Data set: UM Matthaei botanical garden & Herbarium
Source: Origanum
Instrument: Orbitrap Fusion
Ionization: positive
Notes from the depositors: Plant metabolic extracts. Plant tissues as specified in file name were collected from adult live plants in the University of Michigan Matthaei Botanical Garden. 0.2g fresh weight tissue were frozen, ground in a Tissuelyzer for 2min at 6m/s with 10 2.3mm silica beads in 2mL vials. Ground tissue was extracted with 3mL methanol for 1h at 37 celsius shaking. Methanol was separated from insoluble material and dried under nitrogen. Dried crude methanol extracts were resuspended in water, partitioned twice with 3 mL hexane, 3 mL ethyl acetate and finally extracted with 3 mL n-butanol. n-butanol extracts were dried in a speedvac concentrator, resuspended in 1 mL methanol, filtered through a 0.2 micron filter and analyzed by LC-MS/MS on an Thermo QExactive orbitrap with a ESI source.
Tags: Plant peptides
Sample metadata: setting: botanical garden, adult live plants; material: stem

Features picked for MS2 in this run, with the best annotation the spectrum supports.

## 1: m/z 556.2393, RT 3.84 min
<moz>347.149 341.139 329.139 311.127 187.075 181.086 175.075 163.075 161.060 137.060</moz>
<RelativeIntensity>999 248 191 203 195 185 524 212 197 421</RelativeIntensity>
C26H38NO12+; most likely C26H34O12 as [M+NH4]+. No structure assigned. Estimated probability 0.98.
Peak assignments: 347.149 = C19H23O6+ | 329.139 = C19H21O5+ | 187.075 = C12H11O2+ | 181.086 = C10H13O3+ | 175.075 = C11H11O2+ | 163.075 = C10H11O2+ | 161.060 = C10H9O2+ | 137.060 = C8H9O2+

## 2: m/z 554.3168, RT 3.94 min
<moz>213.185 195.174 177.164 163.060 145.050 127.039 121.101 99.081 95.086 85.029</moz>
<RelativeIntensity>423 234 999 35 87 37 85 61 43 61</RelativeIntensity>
C25H48NO12+; most likely C25H44O12 as [M+NH4]+. No structure assigned. Estimated probability 0.99.
Peak assignments: 213.185 = C13H25O2+ | 195.174 = C13H23O+ | 177.164 = C13H21+ | 145.050 = C6H9O4+ | 121.101 = C9H13+ | 99.081 = C6H11O+ | 95.086 = C7H11+ | 85.029 = C4H5O2+

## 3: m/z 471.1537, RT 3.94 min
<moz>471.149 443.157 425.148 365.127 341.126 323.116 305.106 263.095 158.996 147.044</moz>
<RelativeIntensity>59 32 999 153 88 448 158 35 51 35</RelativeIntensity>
No annotation.

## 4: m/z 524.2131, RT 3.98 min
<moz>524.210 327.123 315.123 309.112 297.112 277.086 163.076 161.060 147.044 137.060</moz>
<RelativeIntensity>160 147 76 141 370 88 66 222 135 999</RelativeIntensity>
C25H34NO11+; most likely C25H30O11 as [M+NH4]+. No structure assigned. Estimated probability 0.99.
Structure candidates for C25H30O11 [M+NH4]+, most likely first: 0.06 COc1cc(C2Oc3c(OC4OC(CO)C(O)C(O)C4O)cc(C=CCO)cc3C2CO)ccc1O | 0.04 COc1cc(C2Oc3cc(C=CCO)ccc3OC2CO)ccc1OC1OC(CO)C(O)C(O)C1O (in silico) | 0.90 not listed
Peak assignments: 524.210 = precursor | 327.123 = C19H19O5+ | 315.123 = C18H19O5+ | 297.112 = C18H17O4+ | 277.086 = C18H13O3+ | 163.076 = C10H11O2+ | 161.060 = C10H9O2+ | 147.044 = C9H7O2+ | 137.060 = C8H9O2+

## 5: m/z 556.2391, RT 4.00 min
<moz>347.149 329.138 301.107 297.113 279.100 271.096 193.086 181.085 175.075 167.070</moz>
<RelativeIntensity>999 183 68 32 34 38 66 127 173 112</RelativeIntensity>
C26H38NO12+; most likely C26H34O12 as [M+NH4]+. No structure assigned. Likely class: 2-arylbenzofuran flavonoids. Estimated probability 0.95.
Peak assignments: 347.149 = C19H23O6+ | 329.138 = C19H21O5+ | 301.107 = C17H17O5+ | 193.086 = C11H13O3+ | 175.075 = C11H11O2+ | 167.070 = C9H11O3+

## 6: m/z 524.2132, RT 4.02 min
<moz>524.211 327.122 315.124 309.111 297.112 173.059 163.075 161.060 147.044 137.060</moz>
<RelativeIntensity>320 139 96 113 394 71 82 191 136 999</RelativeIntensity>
C25H34NO11+; most likely C25H30O11 as [M+NH4]+. No structure assigned. Estimated probability 0.99.
Structure candidates for C25H30O11 [M+NH4]+, most likely first: 0.06 COc1cc(C2Oc3c(OC4OC(CO)C(O)C(O)C4O)cc(C=CCO)cc3C2CO)ccc1O | 0.04 COc1cc(C2Oc3cc(C=CCO)ccc3OC2CO)ccc1OC1OC(CO)C(O)C(O)C1O (in silico) | 0.90 not listed
Peak assignments: 524.211 = precursor | 327.122 = C19H19O5+ | 315.124 = C18H19O5+ | 297.112 = C18H17O4+ | 173.059 = C11H9O2+ | 163.075 = C10H11O2+ | 161.060 = C10H9O2+ | 147.044 = C9H7O2+ | 137.060 = C8H9O2+

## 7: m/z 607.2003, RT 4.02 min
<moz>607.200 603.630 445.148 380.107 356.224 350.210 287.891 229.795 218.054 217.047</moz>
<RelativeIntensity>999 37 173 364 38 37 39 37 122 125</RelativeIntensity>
Not annotated.

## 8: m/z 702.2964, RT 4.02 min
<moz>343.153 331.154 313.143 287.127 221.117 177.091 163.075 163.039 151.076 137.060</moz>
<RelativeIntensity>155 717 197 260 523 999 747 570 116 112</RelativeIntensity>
C32H48NO16+; most likely C32H44O16 as [M+NH4]+. No structure assigned. Estimated probability 0.97.
Peak assignments: 331.154 = C19H23O5+ | 313.143 = C19H21O4+ | 221.117 = C13H17O3+ | 177.091 = C11H13O2+ | 163.075 = C10H11O2+ | 163.039 = C9H7O3+ | 151.076 = C9H11O2+ | 137.060 = C8H9O2+

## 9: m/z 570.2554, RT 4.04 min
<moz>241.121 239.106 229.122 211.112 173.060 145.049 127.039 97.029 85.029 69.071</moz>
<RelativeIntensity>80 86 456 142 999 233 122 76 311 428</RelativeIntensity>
C27H40NO12+; most likely C27H36O12 as [M+NH4]+. No structure assigned. Estimated probability 0.99.
Peak assignments: 239.106 = C16H15O2+ | 229.122 = C15H17O2+ | 211.112 = C15H15O+ | 173.060 = C11H9O2+ | 145.049 = C6H9O4+ | 127.039 = C6H7O3+ | 97.029 = C5H5O2+ | 85.029 = C4H5O2+ | 69.071 = C5H9+

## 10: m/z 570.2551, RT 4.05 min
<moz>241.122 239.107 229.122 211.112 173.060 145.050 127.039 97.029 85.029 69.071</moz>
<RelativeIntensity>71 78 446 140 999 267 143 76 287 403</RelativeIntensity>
C27H40NO12+; most likely C27H36O12 as [M+NH4]+. No structure assigned. Likely class: Organooxygen compounds. Estimated probability 0.99.
Peak assignments: 241.122 = C16H17O2+ | 239.107 = C16H15O2+ | 229.122 = C15H17O2+ | 211.112 = C15H15O+ | 173.060 = C11H9O2+ | 145.050 = C6H9O4+ | 127.039 = C6H7O3+ | 97.029 = C5H5O2+ | 85.029 = C4H5O2+ | 69.071 = C5H9+

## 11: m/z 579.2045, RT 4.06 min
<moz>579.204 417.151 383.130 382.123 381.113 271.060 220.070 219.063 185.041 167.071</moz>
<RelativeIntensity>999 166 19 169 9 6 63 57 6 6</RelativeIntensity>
C26H36NaO13+; most likely C26H36O13 as [M+Na]+. No structure assigned. Likely class: Lignan glycosides. Estimated probability 0.98.
Peak assignments: 579.204 = precursor | 382.123 = C16H23NaO9+• | 220.070 = C10H13NaO4+• | 219.063 = C10H12NaO4+

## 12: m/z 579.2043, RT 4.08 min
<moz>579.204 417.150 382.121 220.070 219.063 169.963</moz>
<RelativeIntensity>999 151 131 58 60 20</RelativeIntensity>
Unknown.

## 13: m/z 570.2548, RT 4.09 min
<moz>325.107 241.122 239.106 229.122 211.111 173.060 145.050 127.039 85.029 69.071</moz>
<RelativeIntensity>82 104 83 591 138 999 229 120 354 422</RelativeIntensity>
C27H40NO12+; most likely C27H36O12 as [M+NH4]+. No structure assigned. Likely class: Organooxygen compounds. Estimated probability 0.99.
Peak assignments: 241.122 = C16H17O2+ | 229.122 = C15H17O2+ | 173.060 = C11H9O2+ | 145.050 = C6H9O4+ | 127.039 = C6H7O3+ | 85.029 = C4H5O2+ | 69.071 = C5H9+

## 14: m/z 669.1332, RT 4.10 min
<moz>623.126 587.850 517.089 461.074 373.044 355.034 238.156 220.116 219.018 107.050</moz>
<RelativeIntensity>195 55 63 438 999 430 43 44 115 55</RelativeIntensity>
Not annotated.

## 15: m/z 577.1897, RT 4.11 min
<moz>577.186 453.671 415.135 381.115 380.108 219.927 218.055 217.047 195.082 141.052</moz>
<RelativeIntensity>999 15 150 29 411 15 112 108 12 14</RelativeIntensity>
No annotation.

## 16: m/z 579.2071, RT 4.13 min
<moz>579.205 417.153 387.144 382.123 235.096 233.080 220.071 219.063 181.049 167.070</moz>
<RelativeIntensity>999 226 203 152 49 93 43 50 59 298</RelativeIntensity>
Unassigned.

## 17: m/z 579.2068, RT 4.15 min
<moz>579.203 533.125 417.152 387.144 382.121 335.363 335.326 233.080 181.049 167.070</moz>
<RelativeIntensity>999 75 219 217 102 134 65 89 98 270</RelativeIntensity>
No annotation.

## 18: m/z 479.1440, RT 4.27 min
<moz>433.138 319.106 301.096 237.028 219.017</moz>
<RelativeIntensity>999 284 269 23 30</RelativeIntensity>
No annotation.

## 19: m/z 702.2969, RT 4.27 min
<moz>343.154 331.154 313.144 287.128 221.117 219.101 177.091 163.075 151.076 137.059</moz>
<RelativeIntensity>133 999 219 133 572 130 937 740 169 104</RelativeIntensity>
C32H48NO16+; most likely C32H44O16 as [M+NH4]+. No structure assigned. Likely class: 2-arylbenzofuran flavonoids. Estimated probability 0.98.
Peak assignments: 343.154 = C20H23O5+ | 331.154 = C19H23O5+ | 313.144 = C19H21O4+ | 287.128 = C17H19O4+ | 221.117 = C13H17O3+ | 219.101 = C13H15O3+ | 177.091 = C11H13O2+ | 163.075 = C10H11O2+ | 151.076 = C9H11O2+ | 137.059 = C8H9O2+

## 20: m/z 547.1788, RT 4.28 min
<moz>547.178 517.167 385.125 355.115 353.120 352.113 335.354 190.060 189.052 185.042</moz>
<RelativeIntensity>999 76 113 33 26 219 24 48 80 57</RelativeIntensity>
C25H32NaO12+; most likely C25H32O12 as [M+Na]+. No structure assigned. Estimated probability 0.99.
Structure candidates for C25H32O12 [M+Na]+, most likely first: 0.17 COc1cc(C(=O)C(CO)Oc2ccc(CCCO)cc2OC2OC(CO)C(O)C(O)C2O)ccc1O (in silico) | 0.83 not listed
Peak assignments: 547.178 = precursor | 385.125 = C19H22NaO7+ | 355.115 = C18H20NaO6+ | 352.113 = C15H21NaO8+• | 190.060 = C9H11NaO3+• | 189.052 = C9H10NaO3+ | 185.042 = C6H10NaO5+

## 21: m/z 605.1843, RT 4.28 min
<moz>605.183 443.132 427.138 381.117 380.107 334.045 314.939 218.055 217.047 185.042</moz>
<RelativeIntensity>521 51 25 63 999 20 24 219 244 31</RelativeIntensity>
C27H34NaO14+; most likely C27H34O14 as [M+Na]+. No structure assigned. Estimated probability 0.96.
Structure candidates for C27H34O14 [M+Na]+, most likely first: 0.11 COc1cc(C(=O)C(CO)Oc2c(OC)cc(C=CCO)cc2OC2OC(CO)C(O)C(O)C2O)cc(OC)c1O (in silico) | 0.04 COc1cc(C=CCO)cc2c1OC(CO)C(c1cc(OC)c(OC3OC(CO)C(O)C(O)C3O)c(OC)c1O)O2 (in silico) | 0.85 not listed
Peak assignments: 605.183 = precursor | 443.132 = C21H24NaO9+ | 381.117 = C16H22NaO9+ | 380.107 = C16H21NaO9+• | 218.055 = C10H11NaO4+• | 217.047 = C10H10NaO4+

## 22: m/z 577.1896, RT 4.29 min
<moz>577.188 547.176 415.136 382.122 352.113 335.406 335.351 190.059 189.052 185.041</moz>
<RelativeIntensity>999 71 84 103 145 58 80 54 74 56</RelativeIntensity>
No confident match or formula.

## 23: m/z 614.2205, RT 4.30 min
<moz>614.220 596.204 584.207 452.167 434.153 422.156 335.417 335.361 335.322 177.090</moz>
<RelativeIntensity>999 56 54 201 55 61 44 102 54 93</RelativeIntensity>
No confident match or formula.

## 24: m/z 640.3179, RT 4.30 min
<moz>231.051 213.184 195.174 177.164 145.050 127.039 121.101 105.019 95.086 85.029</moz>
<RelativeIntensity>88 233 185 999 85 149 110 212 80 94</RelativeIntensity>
C28H50NO15+; most likely C28H46O15 as [M+NH4]+. No structure assigned. Likely class: Prenol lipids. Estimated probability 0.97.
Peak assignments: 231.051 = C9H11O7+ | 195.174 = C13H23O+ | 177.164 = C13H21+ | 145.050 = C6H9O4+ | 127.039 = C6H7O3+ | 121.101 = C9H13+ | 105.019 = C3H5O4+ | 95.086 = C7H11+ | 85.029 = C4H5O2+

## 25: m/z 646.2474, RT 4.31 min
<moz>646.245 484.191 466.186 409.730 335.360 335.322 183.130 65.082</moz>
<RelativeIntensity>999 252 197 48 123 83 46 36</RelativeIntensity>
Unknown.

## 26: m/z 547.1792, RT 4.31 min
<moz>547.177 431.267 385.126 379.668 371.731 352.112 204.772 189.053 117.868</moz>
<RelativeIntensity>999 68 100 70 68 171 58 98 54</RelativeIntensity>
No confident match or formula.

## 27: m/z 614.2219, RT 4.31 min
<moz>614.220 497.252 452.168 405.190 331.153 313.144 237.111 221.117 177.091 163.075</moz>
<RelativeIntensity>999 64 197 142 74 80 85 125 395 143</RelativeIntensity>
No annotation.

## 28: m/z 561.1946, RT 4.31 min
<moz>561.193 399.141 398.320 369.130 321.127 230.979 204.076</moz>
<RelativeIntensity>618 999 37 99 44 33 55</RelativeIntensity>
C26H34NaO12+; most likely C26H34O12 as [M+Na]+. No structure assigned. Estimated probability 0.99.
Structure candidates for C26H34O12 [M+Na]+, most likely first: 0.14 COc1cc(CCCO)ccc1OC(CO)C(=O)c1ccc(OC2OC(CO)C(O)C(O)C2O)c(OC)c1 (in silico) | 0.86 not listed
Peak assignments: 561.193 = precursor | 399.141 = C20H24NaO7+

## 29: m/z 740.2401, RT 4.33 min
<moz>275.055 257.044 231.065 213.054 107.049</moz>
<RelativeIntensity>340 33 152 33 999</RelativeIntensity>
C25H46N3O20S+ fits the precursor and fragments; [M+H]+ of C25H45N3O20S. Structure not assigned.
Peak assignments: 231.065 = C5H15N2O6S+ | 107.049 = C7H7O+

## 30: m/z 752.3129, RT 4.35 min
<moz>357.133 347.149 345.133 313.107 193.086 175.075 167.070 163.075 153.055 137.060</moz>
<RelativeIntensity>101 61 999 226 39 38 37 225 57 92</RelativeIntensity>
C36H50NO16+; most likely C36H46O16 as [M+NH4]+. No structure assigned. Estimated probability 0.93.
Peak assignments: 357.133 = C20H21O6+ | 347.149 = C19H23O6+ | 345.133 = C19H21O6+ | 313.107 = C18H17O5+ | 163.075 = C10H11O2+ | 153.055 = C8H9O3+ | 137.060 = C8H9O2+
